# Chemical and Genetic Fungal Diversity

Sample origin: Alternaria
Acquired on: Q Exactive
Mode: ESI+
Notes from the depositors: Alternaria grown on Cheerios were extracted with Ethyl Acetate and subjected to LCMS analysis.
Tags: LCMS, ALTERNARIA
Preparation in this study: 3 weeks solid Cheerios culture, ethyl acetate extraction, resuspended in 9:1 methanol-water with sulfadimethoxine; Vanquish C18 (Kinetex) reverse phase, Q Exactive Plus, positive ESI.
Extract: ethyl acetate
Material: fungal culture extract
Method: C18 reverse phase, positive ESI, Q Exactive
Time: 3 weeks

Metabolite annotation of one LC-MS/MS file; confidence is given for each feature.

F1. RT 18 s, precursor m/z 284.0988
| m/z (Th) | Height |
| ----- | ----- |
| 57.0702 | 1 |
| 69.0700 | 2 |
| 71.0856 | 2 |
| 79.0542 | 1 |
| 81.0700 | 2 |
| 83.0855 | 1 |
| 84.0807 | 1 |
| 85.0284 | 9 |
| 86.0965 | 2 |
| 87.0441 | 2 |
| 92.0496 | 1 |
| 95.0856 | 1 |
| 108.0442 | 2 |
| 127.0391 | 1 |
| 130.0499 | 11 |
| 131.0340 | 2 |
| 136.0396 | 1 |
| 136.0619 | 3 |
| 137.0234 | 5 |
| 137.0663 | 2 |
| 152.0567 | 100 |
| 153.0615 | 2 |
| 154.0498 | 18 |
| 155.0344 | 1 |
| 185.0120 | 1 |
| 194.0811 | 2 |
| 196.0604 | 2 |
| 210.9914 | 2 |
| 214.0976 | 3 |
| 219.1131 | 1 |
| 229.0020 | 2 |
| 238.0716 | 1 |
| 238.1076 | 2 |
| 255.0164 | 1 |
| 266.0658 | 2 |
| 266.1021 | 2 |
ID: Likely formula C10H13N5O5 ([M+H]+, ion C10H14N5O5+). Confidence 0.92.
Ranked candidates for C10H13N5O5 [M+H]+: Crotonoside, Nc1nc(O)nc2c1ncn2C1OC(CO)C(O)C1O: 5% | Guanosine, Nc1nc2c(ncn2C2OC(CO)C(O)C2O)c(=O)[nH]1: 4% | 9-pentofuranosyl-9H-purin-6-amine 1-oxide, N=c1c2ncn(C3OC(CO)C(O)C3O)c2ncn1O: 4% | none of these: 87%
Peak formulas, by exact mass: 154.0498 C7H8NO3+ | 152.0567 C5H6N5O+ | 137.0234 C7H5O3+ | 130.0499 C5H8NO3+ | 85.0284 C4H5O2+

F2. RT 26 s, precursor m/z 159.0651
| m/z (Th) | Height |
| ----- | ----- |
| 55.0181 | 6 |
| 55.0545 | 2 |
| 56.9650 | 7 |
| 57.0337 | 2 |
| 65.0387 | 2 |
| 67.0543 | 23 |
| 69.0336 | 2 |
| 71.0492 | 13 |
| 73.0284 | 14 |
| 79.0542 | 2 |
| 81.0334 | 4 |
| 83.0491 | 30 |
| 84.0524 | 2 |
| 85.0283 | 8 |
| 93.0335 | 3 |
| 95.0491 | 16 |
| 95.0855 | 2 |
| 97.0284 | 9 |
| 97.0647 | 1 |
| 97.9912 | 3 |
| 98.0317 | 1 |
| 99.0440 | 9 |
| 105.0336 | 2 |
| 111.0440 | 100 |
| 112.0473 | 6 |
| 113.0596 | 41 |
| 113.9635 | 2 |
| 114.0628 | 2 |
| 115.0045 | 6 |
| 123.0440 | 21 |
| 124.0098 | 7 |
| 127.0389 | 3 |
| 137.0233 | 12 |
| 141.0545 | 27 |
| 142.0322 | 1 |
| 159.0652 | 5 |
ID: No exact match. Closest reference: Quinic acid, O=C(O)C1(O)CC(O)C(O)C(O)C1 ([M+H-H2O]+ 175.0601), shifted by -15.9949 (-O). That gives C7H11O4+. The link is tentative.
Peak formulas, by exact mass: 159.0652 C7H11O4+ (precursor) | 141.0545 C7H9O3+ | 123.0440 C7H7O2+ | 113.0596 C6H9O2+ | 111.0440 C6H7O2+ | 105.0336 C7H5O+ | 99.0440 C5H7O2+ | 97.0284 C5H5O2+ | 95.0491 C6H7O+ | 93.0335 C6H5O+ | 85.0283 C4H5O2+ | 83.0491 C5H7O+ | 81.0334 C5H5O+ | 79.0542 C6H7+ | 71.0492 C4H7O+ | 69.0336 C4H5O+ | 67.0543 C5H7+ | 65.0387 C5H5+ | 55.0545 C4H7+ | 55.0181 C3H3O+

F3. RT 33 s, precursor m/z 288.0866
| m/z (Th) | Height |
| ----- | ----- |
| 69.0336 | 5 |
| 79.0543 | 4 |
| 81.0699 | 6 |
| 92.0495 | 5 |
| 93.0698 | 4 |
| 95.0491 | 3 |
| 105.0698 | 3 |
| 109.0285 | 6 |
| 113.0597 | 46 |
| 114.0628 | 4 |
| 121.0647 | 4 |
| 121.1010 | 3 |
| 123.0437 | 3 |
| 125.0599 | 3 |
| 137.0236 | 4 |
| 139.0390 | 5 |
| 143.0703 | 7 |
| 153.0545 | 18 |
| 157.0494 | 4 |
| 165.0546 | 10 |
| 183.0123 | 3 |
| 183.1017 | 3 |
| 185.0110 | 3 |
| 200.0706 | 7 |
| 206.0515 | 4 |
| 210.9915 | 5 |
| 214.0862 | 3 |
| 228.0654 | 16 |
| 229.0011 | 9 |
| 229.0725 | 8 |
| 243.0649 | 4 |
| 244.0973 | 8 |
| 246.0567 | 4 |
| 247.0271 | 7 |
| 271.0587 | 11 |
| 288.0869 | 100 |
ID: Likely formula C15H13NO5 ([M+H]+, ion C15H14NO5+). Confidence 0.72.
Peak formulas, by exact mass: 288.0869 C15H14NO5+ (precursor) | 244.0973 C14H14NO3+ | 243.0649 C14H11O4+ | 229.0725 C13H11NO3+• | 228.0654 C13H10NO3+ | 214.0862 C13H12NO2+ | 200.0706 C12H10NO2+ | 165.0546 C9H9O3+ | 157.0494 C7H9O4+ | 153.0545 C8H9O3+ | 139.0390 C7H7O3+ | 137.0236 C7H5O3+ | 125.0599 C7H9O2+ | 123.0437 C7H7O2+ | 121.0647 C8H9O+ | 113.0597 C6H9O2+ | 109.0285 C6H5O2+ | 105.0698 C8H9+ | 95.0491 C6H7O+ | 93.0698 C7H9+ | 92.0495 C6H6N+ | 81.0699 C6H9+ | 79.0543 C6H7+ | 69.0336 C4H5O+

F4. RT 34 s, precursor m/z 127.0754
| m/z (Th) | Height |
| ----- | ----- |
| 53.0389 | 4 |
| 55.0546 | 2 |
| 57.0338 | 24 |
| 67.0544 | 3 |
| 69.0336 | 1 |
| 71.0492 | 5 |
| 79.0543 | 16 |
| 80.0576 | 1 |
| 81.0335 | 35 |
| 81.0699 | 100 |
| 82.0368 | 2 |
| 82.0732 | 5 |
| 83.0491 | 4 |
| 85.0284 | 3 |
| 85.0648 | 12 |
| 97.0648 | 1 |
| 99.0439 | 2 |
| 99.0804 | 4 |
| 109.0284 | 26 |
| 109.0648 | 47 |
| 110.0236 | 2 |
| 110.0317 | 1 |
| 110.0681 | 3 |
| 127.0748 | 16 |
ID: Composition C7H11O2+; not identified further. Confidence 1.00.
Peak formulas, by exact mass: 127.0748 C7H11O2+ (precursor) | 109.0648 C7H9O+ | 99.0804 C6H11O+ | 85.0648 C5H9O+ | 81.0699 C6H9+ | 81.0335 C5H5O+ | 79.0543 C6H7+ | 71.0492 C4H7O+ | 57.0338 C3H5O+ | 53.0389 C4H5+

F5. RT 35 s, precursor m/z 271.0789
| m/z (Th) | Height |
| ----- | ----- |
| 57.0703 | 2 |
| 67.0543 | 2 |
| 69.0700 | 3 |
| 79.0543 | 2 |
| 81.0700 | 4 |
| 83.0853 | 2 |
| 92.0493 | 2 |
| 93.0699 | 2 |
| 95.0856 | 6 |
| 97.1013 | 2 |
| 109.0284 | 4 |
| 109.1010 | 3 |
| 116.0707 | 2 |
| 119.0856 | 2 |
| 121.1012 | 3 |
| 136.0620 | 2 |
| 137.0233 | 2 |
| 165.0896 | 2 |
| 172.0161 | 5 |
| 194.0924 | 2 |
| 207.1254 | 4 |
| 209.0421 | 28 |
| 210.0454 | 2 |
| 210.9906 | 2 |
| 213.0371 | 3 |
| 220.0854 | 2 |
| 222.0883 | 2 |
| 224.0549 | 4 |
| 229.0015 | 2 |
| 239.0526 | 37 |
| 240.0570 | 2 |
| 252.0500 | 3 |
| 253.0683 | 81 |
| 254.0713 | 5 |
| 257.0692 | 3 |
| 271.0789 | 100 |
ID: Likely formula C10H16O7 ([M+Na]+, ion C10H16NaO7+). Confidence 0.95.
Peak formulas, by exact mass: 271.0789 C10H16NaO7+ (precursor) | 253.0683 C10H14NaO6+ | 239.0526 C9H12NaO6+ | 209.0421 C8H10NaO5+ | 109.1010 C8H13+ | 109.0284 C6H5O2+ | 95.0856 C7H11+ | 81.0700 C6H9+

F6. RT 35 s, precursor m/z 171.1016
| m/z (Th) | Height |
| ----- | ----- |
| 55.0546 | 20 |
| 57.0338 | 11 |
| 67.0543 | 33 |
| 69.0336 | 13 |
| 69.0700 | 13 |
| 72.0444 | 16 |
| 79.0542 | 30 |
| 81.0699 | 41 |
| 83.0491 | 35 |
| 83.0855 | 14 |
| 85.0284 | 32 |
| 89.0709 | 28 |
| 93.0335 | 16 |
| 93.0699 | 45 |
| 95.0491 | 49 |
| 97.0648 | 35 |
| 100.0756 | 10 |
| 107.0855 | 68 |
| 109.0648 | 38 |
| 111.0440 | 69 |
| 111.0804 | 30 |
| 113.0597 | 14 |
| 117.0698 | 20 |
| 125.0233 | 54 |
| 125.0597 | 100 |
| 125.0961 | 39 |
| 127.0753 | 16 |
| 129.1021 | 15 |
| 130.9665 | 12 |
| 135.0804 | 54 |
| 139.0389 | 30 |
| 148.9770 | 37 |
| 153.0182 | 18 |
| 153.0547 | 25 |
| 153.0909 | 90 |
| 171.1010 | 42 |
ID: Precursor ion composition C9H15O3+; no structure assigned.
Peak formulas, by exact mass: 171.1010 C9H15O3+ (precursor) | 153.0909 C9H13O2+ | 135.0804 C9H11O+ | 127.0753 C7H11O2+ | 125.0961 C8H13O+ | 125.0597 C7H9O2+ | 117.0698 C9H9+ | 113.0597 C6H9O2+ | 111.0804 C7H11O+ | 111.0440 C6H7O2+ | 109.0648 C7H9O+ | 107.0855 C8H11+ | 97.0648 C6H9O+ | 95.0491 C6H7O+ | 93.0699 C7H9+ | 93.0335 C6H5O+ | 85.0284 C4H5O2+ | 83.0855 C6H11+ | 83.0491 C5H7O+ | 81.0699 C6H9+ | 79.0542 C6H7+ | 69.0700 C5H9+ | 69.0336 C4H5O+ | 67.0543 C5H7+ | 57.0338 C3H5O+ | 55.0546 C4H7+

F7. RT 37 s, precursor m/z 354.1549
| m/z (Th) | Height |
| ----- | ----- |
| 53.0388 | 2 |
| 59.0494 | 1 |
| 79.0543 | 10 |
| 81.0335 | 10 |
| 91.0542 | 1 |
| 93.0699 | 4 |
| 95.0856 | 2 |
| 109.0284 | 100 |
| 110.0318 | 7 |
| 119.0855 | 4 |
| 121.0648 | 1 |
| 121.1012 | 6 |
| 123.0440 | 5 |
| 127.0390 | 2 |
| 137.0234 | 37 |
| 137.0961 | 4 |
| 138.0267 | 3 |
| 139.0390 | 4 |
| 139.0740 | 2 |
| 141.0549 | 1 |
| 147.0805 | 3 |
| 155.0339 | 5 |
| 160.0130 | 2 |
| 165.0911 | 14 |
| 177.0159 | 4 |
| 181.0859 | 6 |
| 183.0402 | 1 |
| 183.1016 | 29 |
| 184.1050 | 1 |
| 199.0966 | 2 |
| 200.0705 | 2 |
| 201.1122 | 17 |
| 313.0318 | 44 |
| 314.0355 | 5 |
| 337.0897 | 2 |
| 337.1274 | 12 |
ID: Likely formula C17H20O7 ([M+NH4]+, ion C17H24NO7+). Confidence 0.98.
Peak formulas, by exact mass: 337.1274 C17H21O7+ | 201.1122 C10H17O4+ | 183.1016 C10H15O3+ | 181.0859 C10H13O3+ | 165.0911 C10H13O2+ | 155.0339 C7H7O4+ | 137.0234 C7H5O3+ | 123.0440 C7H7O2+ | 119.0855 C9H11+ | 109.0284 C6H5O2+ | 93.0699 C7H9+ | 81.0335 C5H5O+ | 79.0543 C6H7+

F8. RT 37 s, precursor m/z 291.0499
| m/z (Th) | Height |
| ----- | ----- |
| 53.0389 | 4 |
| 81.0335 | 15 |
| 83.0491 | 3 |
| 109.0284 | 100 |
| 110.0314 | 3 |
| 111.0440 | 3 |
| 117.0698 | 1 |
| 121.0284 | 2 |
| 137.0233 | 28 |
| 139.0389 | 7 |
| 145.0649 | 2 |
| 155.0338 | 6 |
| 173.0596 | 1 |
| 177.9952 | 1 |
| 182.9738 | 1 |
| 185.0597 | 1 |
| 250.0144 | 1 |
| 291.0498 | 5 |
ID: Composition C14H11O7+; not identified further. Confidence 0.93.
Peak formulas, by exact mass: 291.0498 C14H11O7+ (precursor) | 155.0338 C7H7O4+ | 139.0389 C7H7O3+ | 137.0233 C7H5O3+ | 109.0284 C6H5O2+ | 81.0335 C5H5O+

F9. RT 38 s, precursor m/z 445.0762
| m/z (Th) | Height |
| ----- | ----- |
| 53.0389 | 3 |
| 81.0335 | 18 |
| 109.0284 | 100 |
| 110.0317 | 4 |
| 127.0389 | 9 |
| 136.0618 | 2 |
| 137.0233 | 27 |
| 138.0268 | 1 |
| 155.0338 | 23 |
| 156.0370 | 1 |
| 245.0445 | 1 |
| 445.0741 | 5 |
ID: Precursor ion composition C21H17O11+; no structure assigned.
Peak formulas, by exact mass: 445.0741 C21H17O11+ (precursor) | 155.0338 C7H7O4+ | 137.0233 C7H5O3+ | 127.0389 C6H7O3+ | 109.0284 C6H5O2+ | 81.0335 C5H5O+

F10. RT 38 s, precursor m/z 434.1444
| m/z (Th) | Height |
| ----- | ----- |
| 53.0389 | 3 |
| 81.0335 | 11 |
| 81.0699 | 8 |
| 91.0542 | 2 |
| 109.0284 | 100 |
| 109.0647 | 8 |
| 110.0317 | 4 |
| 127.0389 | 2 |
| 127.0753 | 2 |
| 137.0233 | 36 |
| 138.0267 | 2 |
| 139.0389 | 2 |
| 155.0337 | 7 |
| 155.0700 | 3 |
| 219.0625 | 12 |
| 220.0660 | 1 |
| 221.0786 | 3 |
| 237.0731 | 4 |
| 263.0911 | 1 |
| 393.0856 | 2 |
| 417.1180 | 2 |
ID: Likely formula C21H20O9 ([M+NH4]+, ion C21H24NO9+). Confidence 0.91.
Peak formulas, by exact mass: 155.0337 C7H7O4+ | 137.0233 C7H5O3+ | 109.0647 C7H9O+ | 109.0284 C6H5O2+ | 81.0699 C6H9+ | 81.0335 C5H5O+

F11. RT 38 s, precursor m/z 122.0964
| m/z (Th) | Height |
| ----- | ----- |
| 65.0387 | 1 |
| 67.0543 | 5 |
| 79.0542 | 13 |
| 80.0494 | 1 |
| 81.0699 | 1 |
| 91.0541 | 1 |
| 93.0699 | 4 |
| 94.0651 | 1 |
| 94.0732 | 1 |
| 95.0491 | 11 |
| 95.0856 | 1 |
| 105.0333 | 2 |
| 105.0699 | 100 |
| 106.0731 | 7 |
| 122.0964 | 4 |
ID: Composition C8H12N+; not identified further. Confidence 1.00.
Peak formulas, by exact mass: 122.0964 C8H12N+ (precursor) | 105.0699 C8H9+ | 93.0699 C7H9+ | 79.0542 C6H7+ | 67.0543 C5H7+

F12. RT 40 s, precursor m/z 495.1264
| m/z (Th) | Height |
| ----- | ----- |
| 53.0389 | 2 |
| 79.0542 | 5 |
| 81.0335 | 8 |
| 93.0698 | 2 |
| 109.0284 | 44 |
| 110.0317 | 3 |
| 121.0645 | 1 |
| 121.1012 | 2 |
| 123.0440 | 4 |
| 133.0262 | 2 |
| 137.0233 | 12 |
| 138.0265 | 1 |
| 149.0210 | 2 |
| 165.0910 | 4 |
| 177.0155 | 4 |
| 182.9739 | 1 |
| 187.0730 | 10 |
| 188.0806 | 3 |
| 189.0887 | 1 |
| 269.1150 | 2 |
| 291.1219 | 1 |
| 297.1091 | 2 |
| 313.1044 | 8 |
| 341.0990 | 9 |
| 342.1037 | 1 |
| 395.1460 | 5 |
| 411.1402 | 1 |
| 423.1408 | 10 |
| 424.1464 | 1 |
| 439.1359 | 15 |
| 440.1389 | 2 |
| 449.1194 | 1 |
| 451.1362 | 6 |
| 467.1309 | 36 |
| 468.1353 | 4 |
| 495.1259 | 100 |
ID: Likely formula C24H24O10 ([M+Na]+, ion C24H24NaO10+). Confidence 0.93.
Peak formulas, by exact mass: 495.1259 C24H24NaO10+ (precursor) | 467.1309 C23H24NaO9+ | 451.1362 C23H24NaO8+ | 439.1359 C22H24NaO8+ | 423.1408 C22H24NaO7+ | 395.1460 C21H24NaO6+ | 341.0990 C17H18NaO6+ | 313.1044 C16H18NaO5+ | 297.1091 C16H18NaO4+ | 269.1150 C15H18NaO3+ | 187.0730 C10H12NaO2+ | 177.0155 C7H6NaO4+ | 165.0910 C10H13O2+ | 137.0233 C7H5O3+ | 133.0262 C6H6NaO2+ | 123.0440 C7H7O2+ | 109.0284 C6H5O2+ | 93.0698 C7H9+ | 81.0335 C5H5O+ | 79.0542 C6H7+ | 53.0389 C4H5+

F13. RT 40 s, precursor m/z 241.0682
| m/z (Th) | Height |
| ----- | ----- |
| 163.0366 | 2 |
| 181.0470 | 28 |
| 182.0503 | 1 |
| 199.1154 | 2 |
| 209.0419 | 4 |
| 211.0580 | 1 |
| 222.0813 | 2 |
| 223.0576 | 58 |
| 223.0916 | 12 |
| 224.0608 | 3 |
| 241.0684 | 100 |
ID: Likely formula C9H14O6 ([M+Na]+, ion C9H14NaO6+). Confidence 0.98.
Peak formulas, by exact mass: 241.0684 C9H14NaO6+ (precursor) | 223.0576 C9H12NaO5+ | 209.0419 C8H10NaO5+ | 181.0470 C7H10NaO4+

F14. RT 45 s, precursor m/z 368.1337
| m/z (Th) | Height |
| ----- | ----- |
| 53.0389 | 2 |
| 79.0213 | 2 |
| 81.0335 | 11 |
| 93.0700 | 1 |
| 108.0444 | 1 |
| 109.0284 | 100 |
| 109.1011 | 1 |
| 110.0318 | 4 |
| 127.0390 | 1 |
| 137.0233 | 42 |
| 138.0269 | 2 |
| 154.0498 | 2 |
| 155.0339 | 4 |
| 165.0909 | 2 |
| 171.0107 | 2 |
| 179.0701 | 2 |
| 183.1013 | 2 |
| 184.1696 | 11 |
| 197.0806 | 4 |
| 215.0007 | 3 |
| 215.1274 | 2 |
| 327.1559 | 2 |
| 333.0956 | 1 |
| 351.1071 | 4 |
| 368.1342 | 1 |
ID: Ion formula probably C17H22NO8+. Confidence 0.81.
Peak formulas, by exact mass: 368.1342 C17H22NO8+ (precursor) | 137.0233 C7H5O3+ | 109.0284 C6H5O2+ | 81.0335 C5H5O+

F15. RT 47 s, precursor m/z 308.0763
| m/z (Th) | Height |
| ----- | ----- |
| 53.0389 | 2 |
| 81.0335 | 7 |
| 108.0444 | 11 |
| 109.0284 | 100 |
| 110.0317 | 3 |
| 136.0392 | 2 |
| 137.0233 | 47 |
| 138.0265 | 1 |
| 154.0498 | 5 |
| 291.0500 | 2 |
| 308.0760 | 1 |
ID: Composition C14H14NO7+; not identified further. Confidence 0.99.
Peak formulas, by exact mass: 308.0760 C14H14NO7+ (precursor) | 154.0498 C7H8NO3+ | 137.0233 C7H5O3+ | 109.0284 C6H5O2+ | 108.0444 C6H6NO+ | 81.0335 C5H5O+

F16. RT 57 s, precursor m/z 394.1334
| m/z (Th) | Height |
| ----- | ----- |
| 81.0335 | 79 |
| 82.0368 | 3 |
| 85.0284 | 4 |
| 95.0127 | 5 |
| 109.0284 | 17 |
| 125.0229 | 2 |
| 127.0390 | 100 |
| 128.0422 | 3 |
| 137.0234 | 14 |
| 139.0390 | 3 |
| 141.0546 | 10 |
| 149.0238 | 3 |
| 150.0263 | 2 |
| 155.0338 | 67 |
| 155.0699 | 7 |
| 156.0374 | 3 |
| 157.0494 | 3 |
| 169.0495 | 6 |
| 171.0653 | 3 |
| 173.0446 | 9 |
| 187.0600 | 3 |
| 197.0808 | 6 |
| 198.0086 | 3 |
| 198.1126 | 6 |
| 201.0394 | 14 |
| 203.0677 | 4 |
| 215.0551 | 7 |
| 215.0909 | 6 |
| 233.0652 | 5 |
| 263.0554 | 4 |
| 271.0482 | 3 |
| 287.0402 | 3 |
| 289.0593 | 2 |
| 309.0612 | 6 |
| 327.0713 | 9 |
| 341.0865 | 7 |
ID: Likely formula C15H20O11 ([M+NH4]+, ion C15H24NO11+). Confidence 0.97.
Peak formulas, by exact mass: 341.0865 C15H17O9+ | 327.0713 C14H15O9+ | 309.0612 C14H13O8+ | 233.0652 C9H13O7+ | 215.0909 C10H15O5+ | 215.0551 C9H11O6+ | 201.0394 C8H9O6+ | 198.1126 C10H16NO3+ | 197.0808 C10H13O4+ | 173.0446 C7H9O5+ | 169.0495 C8H9O4+ | 155.0699 C8H11O3+ | 155.0338 C7H7O4+ | 141.0546 C7H9O3+ | 137.0234 C7H5O3+ | 127.0390 C6H7O3+ | 109.0284 C6H5O2+ | 95.0127 C5H3O2+ | 81.0335 C5H5O+

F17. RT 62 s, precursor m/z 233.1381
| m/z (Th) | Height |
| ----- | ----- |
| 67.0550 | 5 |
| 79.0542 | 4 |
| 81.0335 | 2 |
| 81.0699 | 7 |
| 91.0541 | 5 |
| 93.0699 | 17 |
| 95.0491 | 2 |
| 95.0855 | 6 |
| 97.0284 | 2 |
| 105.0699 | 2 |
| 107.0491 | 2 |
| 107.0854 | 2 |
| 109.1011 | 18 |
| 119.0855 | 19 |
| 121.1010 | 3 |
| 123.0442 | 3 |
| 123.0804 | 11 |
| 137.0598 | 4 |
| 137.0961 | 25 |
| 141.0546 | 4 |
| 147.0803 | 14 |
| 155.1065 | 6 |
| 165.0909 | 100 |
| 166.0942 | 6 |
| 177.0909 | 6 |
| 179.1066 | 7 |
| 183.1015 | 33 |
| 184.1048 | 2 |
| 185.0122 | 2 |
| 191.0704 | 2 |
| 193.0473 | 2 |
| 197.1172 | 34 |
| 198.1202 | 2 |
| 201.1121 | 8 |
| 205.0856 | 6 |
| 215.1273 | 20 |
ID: Likely formula C11H20O5 ([M+H]+, ion C11H21O5+). Confidence 0.97.
Peak formulas, by exact mass: 215.1273 C11H19O4+ | 201.1121 C10H17O4+ | 197.1172 C11H17O3+ | 183.1015 C10H15O3+ | 179.1066 C11H15O2+ | 165.0909 C10H13O2+ | 155.1065 C9H15O2+ | 147.0803 C10H11O+ | 137.0961 C9H13O+ | 137.0598 C8H9O2+ | 123.0804 C8H11O+ | 119.0855 C9H11+ | 109.1011 C8H13+ | 95.0855 C7H11+ | 93.0699 C7H9+ | 91.0541 C7H7+ | 81.0699 C6H9+ | 79.0542 C6H7+ | 67.0550 C5H7+

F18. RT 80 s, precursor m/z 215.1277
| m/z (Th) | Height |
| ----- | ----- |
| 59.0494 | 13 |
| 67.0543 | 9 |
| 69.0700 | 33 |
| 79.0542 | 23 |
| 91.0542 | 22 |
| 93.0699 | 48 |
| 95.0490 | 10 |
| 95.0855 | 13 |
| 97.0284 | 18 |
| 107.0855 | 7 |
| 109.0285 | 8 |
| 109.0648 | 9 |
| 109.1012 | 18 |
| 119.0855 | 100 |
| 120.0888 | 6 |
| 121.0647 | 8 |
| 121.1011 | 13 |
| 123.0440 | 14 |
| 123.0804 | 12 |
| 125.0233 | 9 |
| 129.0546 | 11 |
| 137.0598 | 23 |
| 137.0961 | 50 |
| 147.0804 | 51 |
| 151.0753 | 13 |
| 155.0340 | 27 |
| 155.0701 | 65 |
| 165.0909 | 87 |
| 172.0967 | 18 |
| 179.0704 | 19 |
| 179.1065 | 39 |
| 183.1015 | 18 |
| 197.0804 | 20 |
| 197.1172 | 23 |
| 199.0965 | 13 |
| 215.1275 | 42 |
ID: Composition C11H19O4+; not identified further. Confidence 1.00.
Peak formulas, by exact mass: 215.1275 C11H19O4+ (precursor) | 199.0965 C10H15O4+ | 197.1172 C11H17O3+ | 183.1015 C10H15O3+ | 179.1065 C11H15O2+ | 165.0909 C10H13O2+ | 155.0701 C8H11O3+ | 151.0753 C9H11O2+ | 147.0804 C10H11O+ | 137.0961 C9H13O+ | 137.0598 C8H9O2+ | 129.0546 C6H9O3+ | 123.0804 C8H11O+ | 121.0647 C8H9O+ | 119.0855 C9H11+ | 109.1012 C8H13+ | 109.0648 C7H9O+ | 109.0285 C6H5O2+ | 107.0855 C8H11+ | 97.0284 C5H5O2+ | 95.0855 C7H11+ | 95.0490 C6H7O+ | 93.0699 C7H9+ | 91.0542 C7H7+ | 79.0542 C6H7+ | 69.0700 C5H9+ | 67.0543 C5H7+ | 59.0494 C3H7O+
